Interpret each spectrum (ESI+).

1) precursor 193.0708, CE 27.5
MZ=55.0551|INT=10.1[C4H7+ loss of C3H6O6] MZ=56.9656|INT=4.4 MZ=61.0291|INT=4.2 MZ=65.0394|INT=11.0[C5H5+ loss of C2H8O6] MZ=67.0550|INT=22.7[C5H7+ loss of C2H6O6] MZ=69.0343|INT=67.6[C4H5O+ loss of C3H8O5] MZ=73.0291|INT=4.2 MZ=83.0498|INT=73.8[C5H7O+ loss of C2H6O5] MZ=85.0291|INT=19.2[C4H5O2+ loss of C3H8O4] MZ=87.0083|INT=7.5[C3H3O3+ loss of C4H10O3] MZ=93.0340|INT=17.6[C6H5O+ loss of CH8O5] MZ=95.0497|INT=96.8[C6H7O+ loss of CH6O5] MZ=97.0290|INT=8.0[C5H5O2+ loss of C2H8O4] MZ=101.0601|INT=5.2[C5H9O2+ loss of C2H4O4] MZ=105.0702|INT=6.4 MZ=111.0444|INT=100.0[C6H7O2+ loss of CH6O4] MZ=121.0285|INT=12.0[C7H5O2+ loss of H8O4] MZ=129.0547|INT=86.5[C6H9O3+ loss of CH2O2 + H2O] MZ=139.0392|INT=35.0[C7H7O3+ loss of 3 H2O] MZ=147.0651|INT=33.9[C6H11O4+ loss of CH2O2] MZ=157.0497|INT=17.8[C7H9O4+ loss of 2 H2O] MZ=161.0601|INT=4.5
What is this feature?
Putatively Quinic acid (C7H12O6, [M+H]+): O=C(O)C1(O)CC(O)C(O)C(O)C1. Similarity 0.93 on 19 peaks.

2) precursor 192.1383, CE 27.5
MZ=58.0660|INT=31.8[C3H8N+ loss of C9H10O] MZ=67.0551|INT=14.6[C5H7+ loss of C7H11NO] MZ=79.0548|INT=6.6[C6H7+ loss of C6H11NO] MZ=81.0705|INT=12.9[C6H9+ loss of C6H9NO] MZ=82.0658|INT=11.5[C5H8N+ loss of C7H10O] MZ=91.0548|INT=17.3[C7H7+ loss of C5H11NO] MZ=93.0704|INT=40.4[C7H9+ loss of C5H9NO] MZ=95.0497|INT=7.6[C6H7O+ loss of C6H11N] MZ=105.0703|INT=19.8[C8H9+ loss of C4H9NO] MZ=107.0859|INT=15.7[C8H11+ loss of C4H7NO] MZ=108.0811|INT=6.6[C7H10N+ loss of C5H8O] MZ=109.0651|INT=10.9[C7H9O+ loss of C5H9N] MZ=109.1015|INT=100.0[C8H13+ loss of C4H5NO] MZ=123.1170|INT=10.3[C9H15+ loss of C3H3NO] MZ=133.0650|INT=10.6[C9H9O+ loss of C3H9N] MZ=133.1012|INT=32.6[C10H13+ loss of C2H5NO] MZ=135.0807|INT=7.7[C9H11O+ loss of C3H7N] MZ=150.1278|INT=88.2[C10H16N+ loss of C2H2O] MZ=151.1118|INT=44.0[C10H15O+ loss of C2H3N] MZ=161.0598|INT=11.9 MZ=174.1272|INT=7.2[C12H16N+ loss of H2O] MZ=192.1382|INT=38.1[C12H18NO+ (precursor)]
Annotation?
The ion is C12H18NO+.

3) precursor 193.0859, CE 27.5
MZ=55.0188|INT=3.1 MZ=79.0549|INT=10.9[C6H7+ loss of C5H6O3] MZ=81.0706|INT=3.3 MZ=91.0548|INT=6.8[C7H7+ loss of C4H6O3] MZ=93.0704|INT=3.3 MZ=95.0498|INT=4.4[C6H7O+ loss of C5H6O2] MZ=95.0861|INT=4.2[C7H11+ loss of C4H2O3] MZ=103.0547|INT=12.3[C8H7+ loss of C3H6O3] MZ=105.0703|INT=92.0[C8H9+ loss of C3H4O3] MZ=107.0858|INT=3.8 MZ=115.0545|INT=17.1[C9H7+ loss of C2H6O3] MZ=118.0415|INT=8.9 MZ=119.0857|INT=7.2[C9H11+ loss of C2H2O3] MZ=131.0493|INT=3.7 MZ=133.0649|INT=81.6[C9H9O+ loss of C2H4O2] MZ=133.1012|INT=12.4 MZ=135.1169|INT=6.8 MZ=143.0605|INT=4.0 MZ=147.1170|INT=2.9 MZ=161.0598|INT=100.0[C10H9O2+ loss of CH4O] MZ=175.1479|INT=6.5 MZ=193.0860|INT=29.9[C11H13O3+ (precursor)]
Annotation?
The ion is C11H13O3+.

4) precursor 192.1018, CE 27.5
MZ=56.9656|INT=1.4 MZ=69.0343|INT=2.5[C4H5O+ loss of C7H9NO] MZ=83.0498|INT=2.9[C5H7O+ loss of C6H7NO] MZ=85.0292|INT=1.1 MZ=91.0547|INT=1.1 MZ=95.0497|INT=2.8[C6H7O+ loss of C5H7NO] MZ=98.0608|INT=1.3 MZ=105.0702|INT=1.9 MZ=111.0443|INT=2.8[C6H7O2+ loss of C5H7N] MZ=129.0547|INT=2.6 MZ=133.0282|INT=1.4 MZ=133.0650|INT=2.1[C9H9O+ loss of C2H5NO] MZ=140.0704|INT=1.8 MZ=146.0599|INT=2.0[C9H8NO+ loss of C2H6O] MZ=148.0757|INT=2.0[C9H10NO+ loss of C2H4O] MZ=149.0836|INT=4.9[C9H11NO+•] MZ=150.0076|INT=1.5 MZ=150.9687|INT=2.8 MZ=161.0299|INT=1.6 MZ=161.0598|INT=1.6 MZ=177.0784|INT=47.5[C10H11NO2+•] MZ=192.1018|INT=100.0[C11H14NO2+ (precursor)]
Which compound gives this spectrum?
The ion is C11H14NO2+.

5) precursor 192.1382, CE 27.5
MZ=58.0660|INT=35.1[C3H8N+ loss of C9H10O] MZ=67.0550|INT=14.0[C5H7+ loss of C7H11NO] MZ=81.0706|INT=12.2[C6H9+ loss of C6H9NO] MZ=82.0658|INT=11.5[C5H8N+ loss of C7H10O] MZ=84.0450|INT=5.5[C4H6NO+ loss of C8H12] MZ=91.0548|INT=17.2[C7H7+ loss of C5H11NO] MZ=93.0704|INT=42.3[C7H9+ loss of C5H9NO] MZ=95.0499|INT=7.7[C6H7O+ loss of C6H11N] MZ=105.0703|INT=8.6[C8H9+ loss of C4H9NO] MZ=107.0859|INT=12.8[C8H11+ loss of C4H7NO] MZ=108.0811|INT=5.5[C7H10N+ loss of C5H8O] MZ=109.0653|INT=10.4[C7H9O+ loss of C5H9N] MZ=109.1015|INT=100.0[C8H13+ loss of C4H5NO] MZ=123.1169|INT=10.2[C9H15+ loss of C3H3NO] MZ=133.1012|INT=21.4[C10H13+ loss of C2H5NO] MZ=134.0966|INT=4.1[C9H12N+ loss of C3H6O] MZ=135.0804|INT=7.7[C9H11O+ loss of C3H7N] MZ=135.1042|INT=4.2 MZ=150.1278|INT=86.7[C10H16N+ loss of C2H2O] MZ=151.1119|INT=43.5[C10H15O+ loss of C2H3N] MZ=174.1275|INT=8.2[C12H16N+ loss of H2O] MZ=192.1384|INT=34.2[C12H18NO+ (precursor)]
What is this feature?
The ion is C12H18NO+.

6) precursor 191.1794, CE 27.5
MZ=55.0551|INT=21.1[C4H7+ loss of C10H16] MZ=57.0707|INT=8.6[C4H9+ loss of C10H14] MZ=67.0550|INT=16.7[C5H7+ loss of C9H16] MZ=69.0706|INT=36.9[C5H9+ loss of C9H14] MZ=79.0549|INT=18.0[C6H7+ loss of C8H16] MZ=81.0705|INT=34.8[C6H9+ loss of C8H14] MZ=83.0861|INT=18.8[C6H11+ loss of C8H12] MZ=91.0546|INT=10.1[C7H7+ loss of C7H16] MZ=93.0704|INT=53.1[C7H9+ loss of C7H14] MZ=95.0860|INT=68.9[C7H11+ loss of C7H12] MZ=97.1016|INT=14.1[C7H13+ loss of C7H10] MZ=105.0703|INT=7.5[C8H9+ loss of C6H14] MZ=107.0859|INT=73.1[C8H11+ loss of C6H12] MZ=109.1015|INT=66.7[C8H13+ loss of C6H10] MZ=119.0857|INT=5.2[C9H11+ loss of C5H12] MZ=121.1014|INT=84.4[C9H13+ loss of C5H10] MZ=123.1171|INT=10.8[C9H15+ loss of C5H8] MZ=131.0857|INT=4.2 MZ=133.1011|INT=7.7[C10H13+ loss of C4H10] MZ=135.1169|INT=90.8[C10H15+ loss of C4H8] MZ=149.1327|INT=21.7[C11H17+ loss of C3H6] MZ=191.1794|INT=100.0[C14H23+ (precursor)]
What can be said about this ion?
The ion is C14H23+.

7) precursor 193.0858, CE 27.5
MZ=55.0187|INT=2.5 MZ=67.0549|INT=2.4 MZ=79.0549|INT=11.8[C6H7+ loss of C5H6O3] MZ=81.0705|INT=3.4 MZ=91.0547|INT=4.9[C7H7+ loss of C4H6O3] MZ=95.0496|INT=3.0 MZ=95.0860|INT=2.2 MZ=103.0546|INT=12.8[C8H7+ loss of C3H6O3] MZ=105.0703|INT=83.1[C8H9+ loss of C3H4O3] MZ=107.0859|INT=2.0 MZ=109.1016|INT=2.1 MZ=115.0545|INT=17.3[C9H7+ loss of C2H6O3] MZ=118.0415|INT=6.7 MZ=119.0857|INT=2.2 MZ=131.0492|INT=3.0 MZ=133.0648|INT=80.8[C9H9O+ loss of C2H4O2] MZ=133.1012|INT=3.3 MZ=135.1170|INT=2.5 MZ=143.0603|INT=5.2 MZ=161.0597|INT=100.0[C10H9O2+ loss of CH4O] MZ=193.0861|INT=17.3[C11H13O3+ (precursor)]
Identity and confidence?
The ion is C11H13O3+. Likely class: Phenols.

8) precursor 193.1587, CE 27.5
MZ=55.0551|INT=13.1[C4H7+ loss of C9H14O] MZ=67.0550|INT=18.5[C5H7+ loss of C8H14O] MZ=69.0707|INT=13.9[C5H9+ loss of C8H12O] MZ=81.0706|INT=23.3[C6H9+ loss of C7H12O] MZ=83.0498|INT=12.3[C5H7O+ loss of C8H14] MZ=91.0548|INT=9.0[C7H7+ loss of C6H14O] MZ=93.0704|INT=18.4[C7H9+ loss of C6H12O] MZ=95.0861|INT=42.7[C7H11+ loss of C6H10O] MZ=105.0703|INT=23.5[C8H9+ loss of C5H12O] MZ=107.0859|INT=46.9[C8H11+ loss of C5H10O] MZ=109.0651|INT=9.2[C7H9O+ loss of C6H12] MZ=109.1015|INT=58.8[C8H13+ loss of C5H8O] MZ=119.0858|INT=56.5[C9H11+ loss of C4H10O] MZ=121.1014|INT=24.1[C9H13+ loss of C4H8O] MZ=123.0806|INT=26.0[C8H11O+ loss of C5H10] MZ=133.1013|INT=37.1[C10H13+ loss of C3H8O] MZ=135.1169|INT=100.0[C10H15+ loss of C3H6O] MZ=137.0961|INT=23.1[C9H13O+ loss of C4H8] MZ=149.1325|INT=16.1[C11H17+ loss of C2H4O] MZ=161.0600|INT=9.5 MZ=175.1482|INT=44.5[C13H19+ loss of H2O] MZ=193.1588|INT=69.8[C13H21O+ (precursor)]
Best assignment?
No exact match. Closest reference: 12-Hydroxy lauric acid, O=C(O)CCCCCCCCCCCO ([M+H-2H2O]+ 181.1587), shifted by +12.0000 (+C). That gives C13H21O+. Treat the relationship as a lead only.

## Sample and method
Study organism: Michelia maudiae
Mass spectrometer: Q Exactive
Dataset: Reference metabolome of Michelia maudiae, several tissues, redundant spectra removed
